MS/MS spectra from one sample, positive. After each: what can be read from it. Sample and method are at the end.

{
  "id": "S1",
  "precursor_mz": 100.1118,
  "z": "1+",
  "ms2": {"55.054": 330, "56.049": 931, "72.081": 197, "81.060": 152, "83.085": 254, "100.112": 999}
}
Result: Composition C6H14N+; not identified further. Retention 415 s. Collision energy 50.
Fragment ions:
55.054 C4H7+ (C2H7N lost)
56.049 C3H6N+ (C3H8 lost)
72.081 C4H10N+ (C2H4 lost)
83.085 C6H11+ (NH3 lost)
100.112 C6H14N+ (precursor)

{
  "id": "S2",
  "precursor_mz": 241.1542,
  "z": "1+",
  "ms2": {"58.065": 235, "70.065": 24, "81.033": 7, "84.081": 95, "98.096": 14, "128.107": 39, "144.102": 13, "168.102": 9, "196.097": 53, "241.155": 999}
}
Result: Composition C12H21N2O3+; not identified further. Class: Carboxylic acids and derivatives. Retention 415 s. Collision energy 50.
Fragment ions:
58.065 C3H8N+
70.065 C4H8N+
84.081 C5H10N+
98.096 C6H12N+
128.107 C7H14NO+
144.102 C7H14NO2+ (C5H7NO lost)
196.097 C10H14NO3+ (C2H7N lost)
241.155 C12H21N2O3+ (precursor)
Possible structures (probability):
N,N-dimethyl-prolyl-proline, C[N+]1(C)CCCC1C(=O)N1CCCC1C(=O)O as [M]+ 0.30
CN(C)CCC=CC(=O)N1CCCC1C(=O)O as [M+H]+ (in silico) 0.03
not listed 0.67

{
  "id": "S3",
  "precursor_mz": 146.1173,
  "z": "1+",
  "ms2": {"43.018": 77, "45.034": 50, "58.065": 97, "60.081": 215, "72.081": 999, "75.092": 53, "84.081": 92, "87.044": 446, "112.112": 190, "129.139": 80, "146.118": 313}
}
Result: Composition C7H16NO2+; not identified further. Retention 415 s. Collision energy 50.
Fragment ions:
43.018 C2H3O+
45.034 C2H5O+
58.065 C3H8N+ (C4H8O2 lost)
60.081 C3H10N+ (C4H6O2 lost)
72.081 C4H10N+ (C3H6O2 lost)
84.081 C5H10N+ (C2H6O2 lost)
87.044 C4H7O2+ (C3H9N lost)
146.118 C7H16NO2+ (precursor)

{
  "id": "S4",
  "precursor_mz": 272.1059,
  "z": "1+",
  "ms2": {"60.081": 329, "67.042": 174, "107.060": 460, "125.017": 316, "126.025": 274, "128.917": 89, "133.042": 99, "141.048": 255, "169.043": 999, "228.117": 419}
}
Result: Composition C11H18N3O3S+; not identified further. Class: Carboxylic acids and derivatives. Retention 415 s. Collision energy 50.
Fragment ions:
60.081 C3H10N+
107.060 C6H7N2+
125.017 C5H5N2S+
126.025 C5H6N2S+•
141.048 C6H9N2S+
169.043 C7H9N2OS+
228.117 C10H18N3OS+ (CO2 lost)

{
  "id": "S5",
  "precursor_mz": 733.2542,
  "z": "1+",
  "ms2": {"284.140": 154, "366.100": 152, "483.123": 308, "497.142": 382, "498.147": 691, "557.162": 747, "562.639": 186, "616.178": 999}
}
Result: Unassigned. Retention 415 s. Collision energy 50.

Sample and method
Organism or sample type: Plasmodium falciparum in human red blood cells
MS platform: Thermo Orbitrap Exploris 240
Sample: health: infected; dose: 41 µM; time: 12 h; material: red blood cells; strain: PfD7-GFP; chromatography: HILIC; Atlantis Premier BEH Z-HILIC (100 x 2.1mm, 1.7um)
Data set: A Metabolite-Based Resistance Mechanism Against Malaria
